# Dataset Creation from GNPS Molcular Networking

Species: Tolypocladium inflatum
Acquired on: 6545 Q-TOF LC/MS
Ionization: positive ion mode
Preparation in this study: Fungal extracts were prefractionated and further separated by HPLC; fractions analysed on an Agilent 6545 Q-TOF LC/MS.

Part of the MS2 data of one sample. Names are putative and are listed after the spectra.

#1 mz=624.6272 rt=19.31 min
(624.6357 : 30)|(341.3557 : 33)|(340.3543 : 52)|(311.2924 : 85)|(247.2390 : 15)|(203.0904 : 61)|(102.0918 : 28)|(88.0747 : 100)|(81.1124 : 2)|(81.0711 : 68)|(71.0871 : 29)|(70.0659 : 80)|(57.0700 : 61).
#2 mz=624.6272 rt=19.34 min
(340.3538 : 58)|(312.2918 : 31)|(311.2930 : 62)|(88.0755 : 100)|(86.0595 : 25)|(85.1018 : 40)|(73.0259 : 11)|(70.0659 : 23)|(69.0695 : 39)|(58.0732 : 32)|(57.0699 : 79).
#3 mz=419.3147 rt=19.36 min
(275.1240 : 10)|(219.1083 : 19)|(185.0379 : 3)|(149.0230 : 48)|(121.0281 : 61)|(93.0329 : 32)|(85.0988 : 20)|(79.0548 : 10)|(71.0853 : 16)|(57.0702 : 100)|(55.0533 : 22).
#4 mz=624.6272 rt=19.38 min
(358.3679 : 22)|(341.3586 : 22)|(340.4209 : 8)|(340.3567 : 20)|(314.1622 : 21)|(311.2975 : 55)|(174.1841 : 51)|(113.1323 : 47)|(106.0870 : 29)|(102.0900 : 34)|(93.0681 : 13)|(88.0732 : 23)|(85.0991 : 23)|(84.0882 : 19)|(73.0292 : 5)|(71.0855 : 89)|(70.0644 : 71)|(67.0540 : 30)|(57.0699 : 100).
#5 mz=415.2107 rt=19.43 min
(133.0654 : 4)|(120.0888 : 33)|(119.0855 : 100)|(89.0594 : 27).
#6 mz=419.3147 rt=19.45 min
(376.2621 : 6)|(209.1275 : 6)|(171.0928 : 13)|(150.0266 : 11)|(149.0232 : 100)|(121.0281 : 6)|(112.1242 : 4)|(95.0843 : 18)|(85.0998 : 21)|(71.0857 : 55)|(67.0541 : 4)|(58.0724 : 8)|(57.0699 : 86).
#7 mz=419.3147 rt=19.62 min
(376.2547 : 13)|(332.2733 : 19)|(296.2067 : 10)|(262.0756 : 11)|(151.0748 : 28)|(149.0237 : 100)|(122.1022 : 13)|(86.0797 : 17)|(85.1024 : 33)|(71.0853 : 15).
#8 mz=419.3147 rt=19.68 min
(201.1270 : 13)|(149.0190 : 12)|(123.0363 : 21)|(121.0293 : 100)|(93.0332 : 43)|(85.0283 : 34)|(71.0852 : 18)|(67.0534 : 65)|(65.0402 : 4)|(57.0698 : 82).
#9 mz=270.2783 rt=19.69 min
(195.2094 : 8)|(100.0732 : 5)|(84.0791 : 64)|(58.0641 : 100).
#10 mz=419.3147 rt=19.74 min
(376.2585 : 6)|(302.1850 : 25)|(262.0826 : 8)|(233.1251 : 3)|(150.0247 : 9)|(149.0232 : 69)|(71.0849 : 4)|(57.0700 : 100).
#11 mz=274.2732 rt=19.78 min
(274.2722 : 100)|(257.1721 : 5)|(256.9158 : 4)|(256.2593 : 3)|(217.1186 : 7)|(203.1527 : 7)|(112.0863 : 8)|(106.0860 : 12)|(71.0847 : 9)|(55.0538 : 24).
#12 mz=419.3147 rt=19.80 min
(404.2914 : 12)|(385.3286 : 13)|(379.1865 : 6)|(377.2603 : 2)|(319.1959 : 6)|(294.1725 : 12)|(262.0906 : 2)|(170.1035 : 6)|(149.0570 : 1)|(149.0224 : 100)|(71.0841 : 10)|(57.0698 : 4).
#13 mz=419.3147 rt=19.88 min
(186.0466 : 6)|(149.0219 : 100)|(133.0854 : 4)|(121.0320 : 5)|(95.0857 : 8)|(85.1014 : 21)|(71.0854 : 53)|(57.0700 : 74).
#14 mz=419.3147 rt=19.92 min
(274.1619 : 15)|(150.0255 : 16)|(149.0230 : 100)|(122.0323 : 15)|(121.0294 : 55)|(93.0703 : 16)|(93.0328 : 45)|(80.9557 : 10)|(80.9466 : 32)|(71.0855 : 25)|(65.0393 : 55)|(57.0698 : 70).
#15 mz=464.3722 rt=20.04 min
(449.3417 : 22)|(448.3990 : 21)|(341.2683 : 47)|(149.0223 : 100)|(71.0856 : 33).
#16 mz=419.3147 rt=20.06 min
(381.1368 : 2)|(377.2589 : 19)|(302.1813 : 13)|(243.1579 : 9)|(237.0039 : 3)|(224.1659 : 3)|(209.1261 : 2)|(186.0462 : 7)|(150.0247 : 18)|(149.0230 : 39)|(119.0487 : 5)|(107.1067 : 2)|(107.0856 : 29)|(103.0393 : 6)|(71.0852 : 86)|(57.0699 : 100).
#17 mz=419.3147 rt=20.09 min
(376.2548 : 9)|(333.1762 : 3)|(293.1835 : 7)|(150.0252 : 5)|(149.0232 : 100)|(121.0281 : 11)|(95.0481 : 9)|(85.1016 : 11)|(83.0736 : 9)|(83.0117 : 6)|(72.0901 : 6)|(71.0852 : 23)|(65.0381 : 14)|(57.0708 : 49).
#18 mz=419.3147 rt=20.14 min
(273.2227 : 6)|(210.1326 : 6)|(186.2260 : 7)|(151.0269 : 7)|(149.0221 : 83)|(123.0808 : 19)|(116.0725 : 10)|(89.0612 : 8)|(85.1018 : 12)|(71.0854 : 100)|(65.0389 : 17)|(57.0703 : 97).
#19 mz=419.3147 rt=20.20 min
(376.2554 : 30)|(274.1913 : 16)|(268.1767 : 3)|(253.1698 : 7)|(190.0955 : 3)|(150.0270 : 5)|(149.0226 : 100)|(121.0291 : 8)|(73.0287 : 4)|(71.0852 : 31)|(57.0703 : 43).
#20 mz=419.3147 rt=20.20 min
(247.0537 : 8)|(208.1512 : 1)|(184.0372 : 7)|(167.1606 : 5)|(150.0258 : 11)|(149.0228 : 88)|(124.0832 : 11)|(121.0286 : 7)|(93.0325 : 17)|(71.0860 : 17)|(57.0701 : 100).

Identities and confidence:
1 (624.6272): The ion is C40H82NO3+. Class: Fatty Acyls.
Structure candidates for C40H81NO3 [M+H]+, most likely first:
- 2-[2-hydroxyethyl(octadecyl)amino]ethyl octadecanoate, CCCCCCCCCCCCCCCCCCN(CCO)CCOC(=O)CCCCCCCCCCCCCCCCC (0.48)
- none of these (0.52)
Annotated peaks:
- m/z 311.2924 C20H39O2+
- m/z 102.0918 C5H12NO+
- m/z 88.0747 C4H10NO+
- m/z 70.0659 C4H8N+
- m/z 57.0700 C4H9+
2 (624.6272): The ion is C40H82NO3+. Class: Fatty Acyls.
Structure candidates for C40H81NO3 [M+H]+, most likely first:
- 2-[2-hydroxyethyl(octadecyl)amino]ethyl octadecanoate, CCCCCCCCCCCCCCCCCCN(CCO)CCOC(=O)CCCCCCCCCCCCCCCCC (0.48)
- none of these (0.52)
Annotated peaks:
- m/z 311.2930 C20H39O2+
- m/z 88.0755 C4H10NO+
- m/z 86.0595 C4H8NO+
- m/z 85.1018 C6H13+
- m/z 70.0659 C4H8N+
- m/z 69.0695 C5H9+
- m/z 57.0699 C4H9+
3 (419.3147): C26H42O4, [M+H]+: Diisononyl phthalate or an isomer (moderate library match). CC(C)CCCCCCOC(=O)c1ccccc1C(=O)OCCCCCCC(C)C.
Annotated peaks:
- m/z 149.0230 C8H5O3+
- m/z 121.0281 C7H5O2+
- m/z 93.0329 C6H5O+
- m/z 71.0853 C5H11+
- m/z 57.0702 C4H9+
4 (624.6272): The ion is C40H82NO3+. Class: Fatty Acyls.
Structure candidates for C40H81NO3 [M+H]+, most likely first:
- 2-[2-hydroxyethyl(octadecyl)amino]ethyl octadecanoate, CCCCCCCCCCCCCCCCCCN(CCO)CCOC(=O)CCCCCCCCCCCCCCCCC (0.48)
- none of these (0.52)
Annotated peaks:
- m/z 358.3679 C22H48NO2+
- m/z 340.3567 C22H46NO+
- m/z 174.1841 C10H24NO+
- m/z 113.1323 C8H17+
- m/z 106.0870 C4H12NO2+
- m/z 73.0292 C3H5O2+
- m/z 71.0855 C5H11+
- m/z 70.0644 C4H8N+
- m/z 67.0540 C5H7+
- m/z 57.0699 C4H9+
5 (415.2107): The ion is C24H31O6+.
Annotated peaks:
- m/z 119.0855 C9H11+
6 (419.3147): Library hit: Diisononyl phthalate; C26H42O4; [M+H]+; CC(C)CCCCCCOC(=O)c1ccccc1C(=O)OCCCCCCC(C)C. Alternative with the same formula: Maxacalcitol (C=C1C(=CC=C2CCCC3(C)C2CCC3C(C)OCCC(C)(C)O)CC(O)CC1O). Class: Benzenoids / Benzene and substituted derivatives.
Annotated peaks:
- m/z 149.0232 C8H5O3+
- m/z 121.0281 C7H5O2+
- m/z 71.0857 C5H11+
- m/z 57.0699 C4H9+
7 (419.3147): The ion is C26H43O4+. Class: Benzene and substituted derivatives.
Structure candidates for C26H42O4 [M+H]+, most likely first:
- Diisononyl phthalate, CC(C)CCCCCCOC(=O)c1ccccc1C(=O)OCCCCCCC(C)C (0.15)
- Octyl decyl phthalate, CCCCCCCCCCOC(=O)c1ccccc1C(=O)OCCCCCCCC (0.05)
- Maxacalcitol, C=C1C(=CC=C2CCCC3(C)C2CCC3C(C)OCCC(C)(C)O)CC(O)CC1O (0.04)
- Dinonyl phthalate, CCCCCCCCCOC(=O)c1ccccc1C(=O)OCCCCCCCCC (0.03)
- none of these (0.73)
Annotated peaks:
- m/z 151.0748 C9H11O2+
- m/z 149.0237 C8H5O3+
- m/z 71.0853 C5H11+
8 (419.3147): Tentative: Diisononyl phthalate (C26H42O4, [M+H]+), CC(C)CCCCCCOC(=O)c1ccccc1C(=O)OCCCCCCC(C)C, or a close isomer.
Annotated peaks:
- m/z 121.0293 C7H5O2+
- m/z 93.0332 C6H5O+
- m/z 71.0852 C5H11+
- m/z 57.0698 C4H9+
9 (270.2783): The ion is C17H36NO+.
Annotated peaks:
- m/z 195.2094 C14H27+ (C3H9NO lost)
- m/z 58.0641 C3H8N+
10 (419.3147): Ion C26H43O4+, likely [M+H]+ of C26H42O4; structure open. Class: Benzene and substituted derivatives.
Structure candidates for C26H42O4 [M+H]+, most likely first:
- Diisononyl phthalate, CC(C)CCCCCCOC(=O)c1ccccc1C(=O)OCCCCCCC(C)C (0.30)
- Bis(3,5,5-trimethylhexyl) phthalate, CC(CCOC(=O)c1ccccc1C(=O)OCCC(C)CC(C)(C)C)CC(C)(C)C (0.07)
- Octyl decyl phthalate, CCCCCCCCCCOC(=O)c1ccccc1C(=O)OCCCCCCCC (0.05)
- Dinonyl phthalate, CCCCCCCCCOC(=O)c1ccccc1C(=O)OCCCCCCCCC (0.04)
- CC(C)CCCCCCCOC(=O)c1ccccc1C(=O)OCCCCCC(C)C (0.04)
- none of these (0.50)
Annotated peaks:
- m/z 149.0232 C8H5O3+
- m/z 71.0849 C5H11+
- m/z 57.0700 C4H9+
11 (274.2732): The ion is C16H36NO2+.
Structure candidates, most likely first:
- Lauryldiethanolamine, CCCCCCCCCCCCN(CCO)CCO as [M+H]+ (0.12)
- Methyl pentadecanoate, CCCCCCCCCCCCCCC(=O)OC as [M+NH4]+ (0.06)
- none of these (0.82)
Annotated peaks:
- m/z 274.2722 C16H36NO2+ (precursor)
- m/z 106.0860 C4H12NO2+ (C12H24 lost)
- m/z 71.0847 C5H11+
- m/z 55.0538 C4H7+
12 (419.3147): The ion is C26H43O4+. Class: Benzene and substituted derivatives.
Structure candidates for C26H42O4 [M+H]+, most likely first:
- Octyl decyl phthalate, CCCCCCCCCCOC(=O)c1ccccc1C(=O)OCCCCCCCC (0.04)
- Diisononyl phthalate, CC(C)CCCCCCOC(=O)c1ccccc1C(=O)OCCCCCCC(C)C (0.03)
- 2-octadecoxycarbonylbenzoic acid, CCCCCCCCCCCCCCCCCCOC(=O)c1ccccc1C(=O)O (0.03)
- none of these (0.90)
Annotated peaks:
- m/z 404.2914 C25H40O4+•
- m/z 149.0224 C8H5O3+
- m/z 57.0698 C4H9+
13 (419.3147): Diisononyl phthalate, C26H42O4, [M+H]+, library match (level 2). SMILES CC(C)CCCCCCOC(=O)c1ccccc1C(=O)OCCCCCCC(C)C Regioisomers cannot be ruled out by MS2.
Annotated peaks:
- m/z 85.1014 C6H13+
- m/z 71.0854 C5H11+
- m/z 57.0700 C4H9+
14 (419.3147): Neutral formula C26H42O4 ([M+H]+); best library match Diisononyl phthalate, SMILES CC(C)CCCCCCOC(=O)c1ccccc1C(=O)OCCCCCCC(C)C. Regioisomers cannot be ruled out by MS2. Class: Benzene and substituted derivatives.
Annotated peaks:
- m/z 149.0230 C8H5O3+
- m/z 93.0328 C6H5O+
- m/z 71.0855 C5H11+
- m/z 65.0393 C5H5+
- m/z 57.0698 C4H9+
15 (464.3722): The ion is C28H50NO4+. Class: Benzene and substituted derivatives.
Structure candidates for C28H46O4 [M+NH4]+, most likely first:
- Didecyl phthalate, CCCCCCCCCCOC(=O)c1ccccc1C(=O)OCCCCCCCCCC (0.26)
- bis(2-propylheptyl) benzene-1,2-dicarboxylate, CCCCCC(CCC)COC(=O)c1ccccc1C(=O)OCC(CCC)CCCCC (0.04)
- none of these (0.70)
Annotated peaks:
- m/z 341.2683 C20H37O4+ (C8H13N lost)
- m/z 149.0223 C8H5O3+
- m/z 71.0856 C5H11+
16 (419.3147): Ion C26H43O4+, likely [M+H]+ of C26H42O4; structure open. Class: Benzene and substituted derivatives.
Structure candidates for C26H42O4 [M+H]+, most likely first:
- Diisononyl phthalate, CC(C)CCCCCCOC(=O)c1ccccc1C(=O)OCCCCCCC(C)C (0.30)
- Bis(3,5,5-trimethylhexyl) phthalate, CC(CCOC(=O)c1ccccc1C(=O)OCCC(C)CC(C)(C)C)CC(C)(C)C (0.07)
- CC(C)CCCCCCCOC(=O)c1ccccc1C(=O)OCCCCCC(C)C (0.05)
- bis(2,6-dimethylheptyl) benzene-1,2-dicarboxylate, CC(C)CCCC(C)COC(=O)c1ccccc1C(=O)OCC(C)CCCC(C)C (0.03)
- none of these (0.55)
Annotated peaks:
- m/z 243.1579 C13H23O4+ (C13H20 lost)
- m/z 149.0230 C8H5O3+
- m/z 119.0487 C8H7O+
- m/z 107.0856 C8H11+
- m/z 103.0393 C4H7O3+
- m/z 71.0852 C5H11+
- m/z 57.0699 C4H9+
17 (419.3147): C26H42O4, [M+H]+: Diisononyl phthalate or an isomer (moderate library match). CC(C)CCCCCCOC(=O)c1ccccc1C(=O)OCCCCCCC(C)C. (Benzenoids / Benzene and substituted derivatives).
Annotated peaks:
- m/z 149.0232 C8H5O3+
- m/z 121.0281 C7H5O2+
- m/z 85.1016 C6H13+
- m/z 71.0852 C5H11+
- m/z 65.0381 C5H5+
- m/z 57.0708 C4H9+
18 (419.3147): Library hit: Diisononyl phthalate; C26H42O4; [M+H]+; CC(C)CCCCCCOC(=O)c1ccccc1C(=O)OCCCCCCC(C)C. Regioisomers cannot be ruled out by MS2. Class: Benzenoids / Benzene and substituted derivatives.
Annotated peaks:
- m/z 149.0221 C8H5O3+
- m/z 85.1018 C6H13+
- m/z 71.0854 C5H11+
- m/z 65.0389 C5H5+
- m/z 57.0703 C4H9+
19 (419.3147): Ion C26H43O4+, likely [M+H]+ of C26H42O4; structure open. Class: Benzene and substituted derivatives.
Structure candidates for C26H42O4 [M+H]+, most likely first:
- Diisononyl phthalate, CC(C)CCCCCCOC(=O)c1ccccc1C(=O)OCCCCCCC(C)C (0.30)
- Bis(3,5,5-trimethylhexyl) phthalate, CC(CCOC(=O)c1ccccc1C(=O)OCCC(C)CC(C)(C)C)CC(C)(C)C (0.07)
- Octyl decyl phthalate, CCCCCCCCCCOC(=O)c1ccccc1C(=O)OCCCCCCCC (0.05)
- Dinonyl phthalate, CCCCCCCCCOC(=O)c1ccccc1C(=O)OCCCCCCCCC (0.04)
- CC(C)CCCCCCCOC(=O)c1ccccc1C(=O)OCCCCCC(C)C (0.04)
- none of these (0.50)
Annotated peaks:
- m/z 274.1913 C18H26O2+•
- m/z 149.0226 C8H5O3+
- m/z 121.0291 C7H5O2+
- m/z 73.0287 C3H5O2+
- m/z 71.0852 C5H11+
- m/z 57.0703 C4H9+
20 (419.3147): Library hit: Diisononyl phthalate; C26H42O4; [M+H]+; c1cccc(C(=O)OCCCCCCC(C)C)c1C(=O)OCCCCCCC(C)C. No standard was run, so an isomer is possible.
Annotated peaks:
- m/z 149.0228 C8H5O3+
- m/z 121.0286 C7H5O2+
- m/z 93.0325 C6H5O+
- m/z 71.0860 C5H11+
- m/z 57.0701 C4H9+
